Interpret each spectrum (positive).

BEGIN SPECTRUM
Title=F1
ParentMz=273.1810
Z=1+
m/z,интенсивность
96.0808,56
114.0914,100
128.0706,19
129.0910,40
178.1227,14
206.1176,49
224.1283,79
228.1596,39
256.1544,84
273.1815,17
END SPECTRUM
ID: C13H25N2O4+; most likely C13H24N2O4 as [M+H]+. No structure assigned. Class: Fatty Acyls. Estimated probability 0.97. Eluted at 4.1 min.
Ranked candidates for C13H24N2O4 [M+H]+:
  COC(=O)CCCCCNC(=O)CCCCC(N)=O (in silico): 19%
  other: 81%
Peaks:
  m/z 273.1815 C13H25N2O4+ precursor
  m/z 256.1544 C13H22NO4+ (NH3 lost)
  m/z 228.1596 C12H22NO3+ (CH3NO lost)
  m/z 224.1283 C12H18NO3+ (CH7NO lost)
  m/z 206.1176 C12H16NO2+ (CH9NO2 lost)
  m/z 178.1227 C11H16NO+ (C2H9NO3 lost)
  m/z 129.0910 C7H13O2+
  m/z 128.0706 C6H10NO2+
  m/z 114.0914 C6H12NO+
  m/z 96.0808 C6H10N+

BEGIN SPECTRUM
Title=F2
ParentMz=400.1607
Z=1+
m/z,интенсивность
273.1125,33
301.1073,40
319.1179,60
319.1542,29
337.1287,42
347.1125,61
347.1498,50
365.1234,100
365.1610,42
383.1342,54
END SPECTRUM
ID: Ion formula C18H26NO9+; adduct and structure open. Estimated probability 1.00. Eluted at 4.1 min.
Peaks:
  m/z 383.1342 C18H23O9+ (NH3 lost)
  m/z 365.1234 C18H21O8+ (H2O + NH3 lost)
  m/z 347.1125 C18H19O7+ (2 H2O + NH3 lost)
  m/z 337.1287 C17H21O7+ (CH5NO2 lost)
  m/z 319.1179 C17H19O6+ (CH7NO3 lost)
  m/z 301.1073 C17H17O5+ (CH9NO4 lost)
  m/z 273.1125 C16H17O4+

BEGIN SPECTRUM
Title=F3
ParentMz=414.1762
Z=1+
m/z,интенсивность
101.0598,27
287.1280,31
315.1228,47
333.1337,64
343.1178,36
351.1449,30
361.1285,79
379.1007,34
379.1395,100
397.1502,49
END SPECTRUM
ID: C19H28NO9+; most likely C19H24O9 as [M+NH4]+. No structure assigned. Estimated probability 0.95. Eluted at 4.0 min.
Peaks:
  m/z 397.1502 C19H25O9+ (NH3 lost)
  m/z 379.1395 C19H23O8+ (H2O + NH3 lost)
  m/z 361.1285 C19H21O7+ (2 H2O + NH3 lost)
  m/z 351.1449 C18H23O7+ (CH5NO2 lost)
  m/z 343.1178 C19H19O6+ (H9NO3 lost)
  m/z 333.1337 C18H21O6+ (CH7NO3 lost)
  m/z 315.1228 C18H19O5+ (CH9NO4 lost)
  m/z 287.1280 C17H19O4+
  m/z 101.0598 C5H9O2+

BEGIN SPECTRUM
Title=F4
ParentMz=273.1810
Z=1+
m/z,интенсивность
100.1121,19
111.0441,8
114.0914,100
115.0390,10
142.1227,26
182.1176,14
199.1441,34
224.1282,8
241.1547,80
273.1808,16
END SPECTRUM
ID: C13H25N2O4+; most likely C13H24N2O4 as [M+H]+. No structure assigned. Class: Fatty Acyls. Estimated probability 0.98. Eluted at 4.0 min.
Ranked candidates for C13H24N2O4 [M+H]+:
  CC(=O)NCCCCNC(=O)CCCCCC(=O)O (in silico): 15%
  other: 85%
Peaks:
  m/z 273.1808 C13H25N2O4+ precursor
  m/z 241.1547 C12H21N2O3+ (CH4O lost)
  m/z 224.1282 C12H18NO3+ (CH7NO lost)
  m/z 199.1441 C10H19N2O2+ (C3H6O2 lost)
  m/z 182.1176 C10H16NO2+ (C3H9NO2 lost)
  m/z 142.1227 C8H16NO+
  m/z 115.0390 C5H7O3+
  m/z 114.0914 C6H12NO+
  m/z 111.0441 C6H7O2+
  m/z 100.1121 C6H14N+

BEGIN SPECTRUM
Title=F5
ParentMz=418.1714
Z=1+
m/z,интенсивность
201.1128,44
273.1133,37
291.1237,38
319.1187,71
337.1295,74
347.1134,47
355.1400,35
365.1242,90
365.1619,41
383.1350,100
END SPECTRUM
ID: C18H28NO10+; most likely C18H24O10 as [M+NH4]+. No structure assigned. Estimated probability 0.93. Eluted at 4.1 min.
Peaks:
  m/z 383.1350 C18H23O9+ (H2O + NH3 lost)
  m/z 365.1242 C18H21O8+ (2 H2O + NH3 lost)
  m/z 355.1400 C17H23O8+ (CH5NO2 lost)
  m/z 347.1134 C18H19O7+ (H9NO3 lost)
  m/z 337.1295 C17H21O7+ (CH7NO3 lost)
  m/z 319.1187 C17H19O6+ (CH9NO4 lost)
  m/z 291.1237 C16H19O5+
  m/z 273.1133 C16H17O4+
  m/z 201.1128 C10H17O4+

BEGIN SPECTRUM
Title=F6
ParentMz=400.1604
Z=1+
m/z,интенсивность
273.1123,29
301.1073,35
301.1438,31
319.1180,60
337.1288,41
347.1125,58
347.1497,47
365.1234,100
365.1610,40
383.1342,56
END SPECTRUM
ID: C18H26NO9+; most likely C18H22O9 as [M+NH4]+. No structure assigned. Estimated probability 0.99. Eluted at 4.0 min.
Peaks:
  m/z 383.1342 C18H23O9+ (NH3 lost)
  m/z 365.1234 C18H21O8+ (H2O + NH3 lost)
  m/z 347.1125 C18H19O7+ (2 H2O + NH3 lost)
  m/z 337.1288 C17H21O7+ (CH5NO2 lost)
  m/z 319.1180 C17H19O6+ (CH7NO3 lost)
  m/z 301.1073 C17H17O5+ (CH9NO4 lost)
  m/z 273.1123 C16H17O4+

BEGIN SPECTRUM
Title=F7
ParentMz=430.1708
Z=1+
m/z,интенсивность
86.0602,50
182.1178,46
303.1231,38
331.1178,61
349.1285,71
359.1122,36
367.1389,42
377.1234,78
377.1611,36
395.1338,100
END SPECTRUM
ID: Ion formula C19H28NO10+; adduct and structure open. Estimated probability 1.00. Eluted at 4.0 min.
Peaks:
  m/z 395.1338 C19H23O9+ (H2O + NH3 lost)
  m/z 377.1234 C19H21O8+ (2 H2O + NH3 lost)
  m/z 367.1389 C18H23O8+ (CH5NO2 lost)
  m/z 359.1122 C19H19O7+ (H9NO3 lost)
  m/z 349.1285 C18H21O7+ (CH7NO3 lost)
  m/z 331.1178 C18H19O6+ (CH9NO4 lost)
  m/z 303.1231 C17H19O5+
  m/z 182.1178 C10H16NO2+

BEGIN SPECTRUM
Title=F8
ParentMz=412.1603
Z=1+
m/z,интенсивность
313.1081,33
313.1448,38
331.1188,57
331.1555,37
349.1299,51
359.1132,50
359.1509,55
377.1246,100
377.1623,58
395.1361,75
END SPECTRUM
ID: Ion formula C19H26NO9+; adduct and structure open. Estimated probability 0.99. Eluted at 4.1 min.
Peaks:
  m/z 377.1246 C19H21O8+ (H2O + NH3 lost)
  m/z 359.1132 C19H19O7+ (2 H2O + NH3 lost)
  m/z 331.1188 C18H19O6+ (CH7NO3 lost)
  m/z 313.1081 C18H17O5+ (CH9NO4 lost)

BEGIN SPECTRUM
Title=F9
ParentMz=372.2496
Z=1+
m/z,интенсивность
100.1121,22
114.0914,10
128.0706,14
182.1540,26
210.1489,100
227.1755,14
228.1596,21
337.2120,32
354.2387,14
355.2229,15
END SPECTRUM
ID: C18H34N3O5+; most likely C18H33N3O5 as [M+H]+. No structure assigned. Estimated probability 0.82. Eluted at 4.0 min.
Peaks:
  m/z 355.2229 C18H31N2O5+ (NH3 lost)
  m/z 354.2387 C18H32N3O4+ (H2O lost)
  m/z 337.2120 C18H29N2O4+ (H2O + NH3 lost)
  m/z 228.1596 C12H22NO3+
  m/z 227.1755 C12H23N2O2+
  m/z 210.1489 C12H20NO2+
  m/z 182.1540 C11H20NO+
  m/z 128.0706 C6H10NO2+
  m/z 114.0914 C6H12NO+
  m/z 100.1121 C6H14N+

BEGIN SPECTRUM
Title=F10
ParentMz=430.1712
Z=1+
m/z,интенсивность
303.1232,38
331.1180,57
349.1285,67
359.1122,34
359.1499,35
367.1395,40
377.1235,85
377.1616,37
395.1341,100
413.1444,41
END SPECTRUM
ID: C19H28NO10+; most likely C19H24O10 as [M+NH4]+. No structure assigned. Estimated probability 0.99. Eluted at 4.1 min.
Peaks:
  m/z 413.1444 C19H25O10+ (NH3 lost)
  m/z 395.1341 C19H23O9+ (H2O + NH3 lost)
  m/z 377.1235 C19H21O8+ (2 H2O + NH3 lost)
  m/z 367.1395 C18H23O8+ (CH5NO2 lost)
  m/z 359.1122 C19H19O7+ (H9NO3 lost)
  m/z 349.1285 C18H21O7+ (CH7NO3 lost)
  m/z 331.1180 C18H19O6+ (CH9NO4 lost)
  m/z 303.1232 C17H19O5+

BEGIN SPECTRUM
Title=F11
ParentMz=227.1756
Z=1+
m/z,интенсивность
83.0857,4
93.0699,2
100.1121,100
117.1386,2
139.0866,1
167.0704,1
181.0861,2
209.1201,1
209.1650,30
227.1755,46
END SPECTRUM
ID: Ion formula C12H23N2O2+; adduct and structure open. Estimated probability 1.00. Eluted at 4.1 min.
Peaks:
  m/z 227.1755 C12H23N2O2+ precursor
  m/z 209.1650 C12H21N2O+ (H2O lost)
  m/z 100.1121 C6H14N+
  m/z 83.0857 C6H11+

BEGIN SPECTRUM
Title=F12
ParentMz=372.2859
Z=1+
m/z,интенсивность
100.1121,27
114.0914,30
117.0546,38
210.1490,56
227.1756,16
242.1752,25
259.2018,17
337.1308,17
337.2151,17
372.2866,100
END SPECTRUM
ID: Best ion formula, uncertain: C19H38N3O4+. Estimated probability 0.67. Eluted at 4.0 min.
Peaks:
  m/z 372.2866 C19H38N3O4+ precursor
  m/z 259.2018 C13H27N2O3+
  m/z 242.1752 C13H24NO3+
  m/z 227.1756 C12H23N2O2+
  m/z 210.1490 C12H20NO2+
  m/z 117.0546 C5H9O3+
  m/z 114.0914 C6H12NO+
  m/z 100.1121 C6H14N+

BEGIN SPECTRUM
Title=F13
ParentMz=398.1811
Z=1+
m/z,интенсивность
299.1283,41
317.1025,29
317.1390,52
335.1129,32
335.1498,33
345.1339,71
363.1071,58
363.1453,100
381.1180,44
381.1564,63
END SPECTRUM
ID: C19H28NO8+; most likely C19H24O8 as [M+NH4]+. No structure assigned. Estimated probability 0.99. Eluted at 4.1 min.
Peaks:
  m/z 363.1453 C19H23O7+ (H2O + NH3 lost)
  m/z 345.1339 C19H21O6+ (2 H2O + NH3 lost)
  m/z 335.1498 C18H23O6+ (CH5NO2 lost)
  m/z 335.1129 C17H19O7+ (C2H9NO lost)
  m/z 317.1390 C18H21O5+ (CH7NO3 lost)
  m/z 317.1025 C17H17O6+ (C2H11NO2 lost)
  m/z 299.1283 C18H19O4+ (CH9NO4 lost)

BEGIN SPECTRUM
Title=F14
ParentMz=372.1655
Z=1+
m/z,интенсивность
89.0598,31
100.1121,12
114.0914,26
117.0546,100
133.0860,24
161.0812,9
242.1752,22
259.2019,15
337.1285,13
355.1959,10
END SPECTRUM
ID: Ion formula C17H26NO8+; adduct and structure open. Estimated probability 0.95. Eluted at 4.1 min.
Peaks:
  m/z 337.1285 C17H21O7+ (H2O + NH3 lost)
  m/z 242.1752 C13H24NO3+
  m/z 161.0812 C7H13O4+
  m/z 133.0860 C6H13O3+
  m/z 117.0546 C5H9O3+
  m/z 89.0598 C4H9O2+

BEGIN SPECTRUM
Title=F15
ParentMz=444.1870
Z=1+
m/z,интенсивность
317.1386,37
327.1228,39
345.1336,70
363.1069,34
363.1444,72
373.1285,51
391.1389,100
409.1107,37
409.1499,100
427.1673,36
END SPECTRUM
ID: C20H30NO10+; most likely C20H26O10 as [M+NH4]+. No structure assigned. Estimated probability 0.97. Eluted at 4.2 min.
Peaks:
  m/z 409.1499 C20H25O9+ (H2O + NH3 lost)
  m/z 391.1389 C20H23O8+ (2 H2O + NH3 lost)
  m/z 373.1285 C20H21O7+ (H9NO3 lost)
  m/z 363.1444 C19H23O7+ (CH7NO3 lost)
  m/z 363.1069 C18H19O8+ (C2H11NO2 lost)
  m/z 345.1336 C19H21O6+ (CH9NO4 lost)
  m/z 327.1228 C19H19O5+
  m/z 317.1386 C18H21O5+

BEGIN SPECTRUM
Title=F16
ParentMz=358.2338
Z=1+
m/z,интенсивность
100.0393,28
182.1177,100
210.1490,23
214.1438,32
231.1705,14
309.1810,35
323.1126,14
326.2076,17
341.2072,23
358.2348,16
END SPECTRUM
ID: C17H32N3O5+; most likely C17H31N3O5 as [M+H]+. No structure assigned. Estimated probability 0.92. Eluted at 4.0 min.
Peaks:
  m/z 358.2348 C17H32N3O5+ precursor
  m/z 341.2072 C17H29N2O5+ (NH3 lost)
  m/z 326.2076 C16H28N3O4+ (CH4O lost)
  m/z 309.1810 C16H25N2O4+ (CH7NO lost)
  m/z 231.1705 C11H23N2O3+
  m/z 214.1438 C11H20NO3+
  m/z 210.1490 C12H20NO2+
  m/z 182.1177 C10H16NO2+
  m/z 100.0393 C4H6NO2+

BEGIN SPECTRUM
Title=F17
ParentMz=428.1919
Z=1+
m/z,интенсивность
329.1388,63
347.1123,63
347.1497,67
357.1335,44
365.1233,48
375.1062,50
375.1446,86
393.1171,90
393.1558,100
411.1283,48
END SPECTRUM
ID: C20H30NO9+; most likely C20H26O9 as [M+NH4]+. No structure assigned. Estimated probability 0.97. Eluted at 4.2 min.
Peaks:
  m/z 393.1558 C20H25O8+ (H2O + NH3 lost)
  m/z 375.1446 C20H23O7+ (2 H2O + NH3 lost)
  m/z 365.1233 C18H21O8+ (C2H9NO lost)
  m/z 357.1335 C20H21O6+ (H9NO3 lost)
  m/z 347.1497 C19H23O6+ (CH7NO3 lost)
  m/z 347.1123 C18H19O7+ (C2H11NO2 lost)
  m/z 329.1388 C19H21O5+ (CH9NO4 lost)

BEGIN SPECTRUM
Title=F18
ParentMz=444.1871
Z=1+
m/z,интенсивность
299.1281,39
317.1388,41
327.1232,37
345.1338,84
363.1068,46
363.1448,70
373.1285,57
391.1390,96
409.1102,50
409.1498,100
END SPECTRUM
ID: C20H30NO10+; most likely C20H26O10 as [M+NH4]+. No structure assigned. Estimated probability 0.99. Eluted at 4.0 min.
Peaks:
  m/z 409.1498 C20H25O9+ (H2O + NH3 lost)
  m/z 391.1390 C20H23O8+ (2 H2O + NH3 lost)
  m/z 373.1285 C20H21O7+ (H9NO3 lost)
  m/z 363.1448 C19H23O7+ (CH7NO3 lost)
  m/z 363.1068 C18H19O8+ (C2H11NO2 lost)
  m/z 345.1338 C19H21O6+ (CH9NO4 lost)
  m/z 327.1232 C19H19O5+
  m/z 317.1388 C18H21O5+
  m/z 299.1281 C18H19O4+

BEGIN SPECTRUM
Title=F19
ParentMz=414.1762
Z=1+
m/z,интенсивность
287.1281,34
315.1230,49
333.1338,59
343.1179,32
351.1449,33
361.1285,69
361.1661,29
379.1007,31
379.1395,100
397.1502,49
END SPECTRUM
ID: C19H28NO9+; most likely C19H24O9 as [M+NH4]+. No structure assigned. Estimated probability 0.99. Eluted at 4.1 min.
Peaks:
  m/z 397.1502 C19H25O9+ (NH3 lost)
  m/z 379.1395 C19H23O8+ (H2O + NH3 lost)
  m/z 361.1285 C19H21O7+ (2 H2O + NH3 lost)
  m/z 351.1449 C18H23O7+ (CH5NO2 lost)
  m/z 343.1179 C19H19O6+ (H9NO3 lost)
  m/z 333.1338 C18H21O6+ (CH7NO3 lost)
  m/z 315.1230 C18H19O5+ (CH9NO4 lost)
  m/z 287.1281 C17H19O4+

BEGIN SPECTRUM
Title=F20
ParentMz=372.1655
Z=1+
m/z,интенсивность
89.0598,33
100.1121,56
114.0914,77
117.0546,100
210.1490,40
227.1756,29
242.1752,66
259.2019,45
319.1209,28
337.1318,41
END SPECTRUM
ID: Ion formula C17H26NO8+; adduct and structure open. Estimated probability 0.98. Eluted at 4.0 min.
Peaks:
  m/z 242.1752 C13H24NO3+
  m/z 210.1490 C12H20NO2+
  m/z 117.0546 C5H9O3+
  m/z 89.0598 C4H9O2+

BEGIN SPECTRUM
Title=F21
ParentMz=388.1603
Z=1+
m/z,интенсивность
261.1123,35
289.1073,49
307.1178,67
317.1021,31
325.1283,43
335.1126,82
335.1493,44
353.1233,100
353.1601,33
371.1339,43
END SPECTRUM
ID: C17H26NO9+; most likely C17H22O9 as [M+NH4]+. No structure assigned. Class: Prenol lipids. Estimated probability 0.99. Eluted at 4.0 min.
Peaks:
  m/z 371.1339 C17H23O9+ (NH3 lost)
  m/z 353.1233 C17H21O8+ (H2O + NH3 lost)
  m/z 335.1126 C17H19O7+ (2 H2O + NH3 lost)
  m/z 325.1283 C16H21O7+ (CH5NO2 lost)
  m/z 317.1021 C17H17O6+ (H9NO3 lost)
  m/z 307.1178 C16H19O6+ (CH7NO3 lost)
  m/z 289.1073 C16H17O5+ (CH9NO4 lost)
  m/z 261.1123 C15H17O4+

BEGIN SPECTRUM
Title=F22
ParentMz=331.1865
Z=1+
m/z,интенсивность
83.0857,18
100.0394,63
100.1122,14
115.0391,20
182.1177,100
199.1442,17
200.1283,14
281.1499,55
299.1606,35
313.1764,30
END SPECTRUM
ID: C15H27N2O6+; most likely C15H26N2O6 as [M+H]+. No structure assigned. Estimated probability 1.00. Eluted at 4.1 min.
Peaks:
  m/z 313.1764 C15H25N2O5+ (H2O lost)
  m/z 299.1606 C14H23N2O5+ (CH4O lost)
  m/z 281.1499 C14H21N2O4+ (CH6O2 lost)
  m/z 200.1283 C10H18NO3+
  m/z 199.1442 C10H19N2O2+
  m/z 182.1177 C10H16NO2+
  m/z 115.0391 C5H7O3+
  m/z 100.1122 C6H14N+
  m/z 100.0394 C4H6NO2+
  m/z 83.0857 C6H11+

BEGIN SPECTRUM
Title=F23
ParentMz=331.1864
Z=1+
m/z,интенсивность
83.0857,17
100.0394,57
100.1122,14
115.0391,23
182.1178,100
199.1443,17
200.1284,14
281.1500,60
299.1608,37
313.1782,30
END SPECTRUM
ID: C15H27N2O6+; most likely C15H26N2O6 as [M+H]+. No structure assigned. Estimated probability 0.96. Eluted at 4.2 min.
Peaks:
  m/z 299.1608 C14H23N2O5+ (CH4O lost)
  m/z 281.1500 C14H21N2O4+ (CH6O2 lost)
  m/z 200.1284 C10H18NO3+
  m/z 199.1443 C10H19N2O2+
  m/z 182.1178 C10H16NO2+
  m/z 115.0391 C5H7O3+
  m/z 100.1122 C6H14N+
  m/z 100.0394 C4H6NO2+
  m/z 83.0857 C6H11+

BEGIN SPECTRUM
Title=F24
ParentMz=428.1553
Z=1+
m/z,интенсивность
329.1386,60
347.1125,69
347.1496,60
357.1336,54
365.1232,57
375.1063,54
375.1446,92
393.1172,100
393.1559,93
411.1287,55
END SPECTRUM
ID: C19H26NO10+; most likely C19H22O10 as [M+NH4]+. No structure assigned. Estimated probability 0.91. Eluted at 4.0 min.
Peaks:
  m/z 411.1287 C19H23O10+ (NH3 lost)
  m/z 393.1172 C19H21O9+ (H2O + NH3 lost)
  m/z 365.1232 C18H21O8+ (CH5NO2 lost)
  m/z 347.1125 C18H19O7+ (CH7NO3 lost)

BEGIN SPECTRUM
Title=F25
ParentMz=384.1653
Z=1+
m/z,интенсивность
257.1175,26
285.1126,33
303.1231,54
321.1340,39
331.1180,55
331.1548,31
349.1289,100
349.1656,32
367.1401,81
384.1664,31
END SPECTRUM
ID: Ion formula C18H26NO8+; adduct and structure open. Estimated probability 1.00. Eluted at 4.1 min.
Peaks:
  m/z 384.1664 C18H26NO8+ precursor
  m/z 367.1401 C18H23O8+ (NH3 lost)
  m/z 349.1289 C18H21O7+ (H2O + NH3 lost)
  m/z 331.1180 C18H19O6+ (2 H2O + NH3 lost)
  m/z 321.1340 C17H21O6+ (CH5NO2 lost)
  m/z 303.1231 C17H19O5+ (CH7NO3 lost)
  m/z 285.1126 C17H17O4+ (CH9NO4 lost)
  m/z 257.1175 C16H17O3+

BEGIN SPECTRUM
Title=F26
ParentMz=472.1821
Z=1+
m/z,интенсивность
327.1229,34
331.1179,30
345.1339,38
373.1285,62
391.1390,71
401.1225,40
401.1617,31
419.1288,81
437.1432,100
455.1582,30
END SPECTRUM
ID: C21H30NO11+; most likely C21H26O11 as [M+NH4]+. No structure assigned. Estimated probability 0.98. Eluted at 4.1 min.
Peaks:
  m/z 437.1432 C21H25O10+ (H2O + NH3 lost)
  m/z 401.1225 C21H21O8+ (H9NO3 lost)
  m/z 391.1390 C20H23O8+ (CH7NO3 lost)
  m/z 373.1285 C20H21O7+ (CH9NO4 lost)
  m/z 345.1339 C19H21O6+
  m/z 331.1179 C18H19O6+
  m/z 327.1229 C19H19O5+

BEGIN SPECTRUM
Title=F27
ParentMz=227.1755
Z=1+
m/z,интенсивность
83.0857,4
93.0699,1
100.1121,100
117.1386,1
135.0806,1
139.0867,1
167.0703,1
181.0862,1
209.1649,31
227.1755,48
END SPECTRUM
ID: Ion formula C12H23N2O2+; adduct and structure open. Estimated probability 1.00. Eluted at 4.0 min.
Peaks:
  m/z 227.1755 C12H23N2O2+ precursor
  m/z 209.1649 C12H21N2O+ (H2O lost)
  m/z 100.1121 C6H14N+

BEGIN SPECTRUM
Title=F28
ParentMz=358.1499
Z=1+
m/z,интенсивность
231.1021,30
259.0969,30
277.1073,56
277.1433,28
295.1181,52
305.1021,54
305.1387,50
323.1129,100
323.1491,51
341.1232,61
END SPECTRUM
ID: C16H24NO8+; most likely C16H20O8 as [M+NH4]+. No structure assigned. Estimated probability 0.97. Eluted at 4.1 min.
Peaks:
  m/z 341.1232 C16H21O8+ (NH3 lost)
  m/z 323.1129 C16H19O7+ (H2O + NH3 lost)
  m/z 305.1021 C16H17O6+ (2 H2O + NH3 lost)
  m/z 295.1181 C15H19O6+ (CH5NO2 lost)
  m/z 277.1073 C15H17O5+ (CH7NO3 lost)
  m/z 259.0969 C15H15O4+ (CH9NO4 lost)
  m/z 231.1021 C14H15O3+

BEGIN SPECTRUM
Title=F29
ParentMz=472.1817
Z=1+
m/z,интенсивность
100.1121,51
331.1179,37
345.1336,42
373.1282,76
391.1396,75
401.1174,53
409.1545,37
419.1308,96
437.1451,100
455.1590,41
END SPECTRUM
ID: Ion formula C21H30NO11+; adduct and structure open. Estimated probability 1.00. Eluted at 4.0 min.
Peaks:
  m/z 437.1451 C21H25O10+ (H2O + NH3 lost)
  m/z 391.1396 C20H23O8+ (CH7NO3 lost)
  m/z 373.1282 C20H21O7+ (CH9NO4 lost)
  m/z 345.1336 C19H21O6+
  m/z 331.1179 C18H19O6+

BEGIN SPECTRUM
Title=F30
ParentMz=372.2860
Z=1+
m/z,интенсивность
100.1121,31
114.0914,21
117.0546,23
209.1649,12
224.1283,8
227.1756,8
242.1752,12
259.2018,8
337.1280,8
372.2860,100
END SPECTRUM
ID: C19H38N3O4+; most likely C19H37N3O4 as [M+H]+. No structure assigned. Estimated probability 0.73. Eluted at 4.1 min.
Peaks:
  m/z 372.2860 C19H38N3O4+ precursor
  m/z 259.2018 C13H27N2O3+
  m/z 242.1752 C13H24NO3+
  m/z 227.1756 C12H23N2O2+
  m/z 209.1649 C12H21N2O+
  m/z 117.0546 C5H9O3+
  m/z 114.0914 C6H12NO+
  m/z 100.1121 C6H14N+

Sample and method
Source given for the study: environmental samples
Instrument: Q Exactive
Study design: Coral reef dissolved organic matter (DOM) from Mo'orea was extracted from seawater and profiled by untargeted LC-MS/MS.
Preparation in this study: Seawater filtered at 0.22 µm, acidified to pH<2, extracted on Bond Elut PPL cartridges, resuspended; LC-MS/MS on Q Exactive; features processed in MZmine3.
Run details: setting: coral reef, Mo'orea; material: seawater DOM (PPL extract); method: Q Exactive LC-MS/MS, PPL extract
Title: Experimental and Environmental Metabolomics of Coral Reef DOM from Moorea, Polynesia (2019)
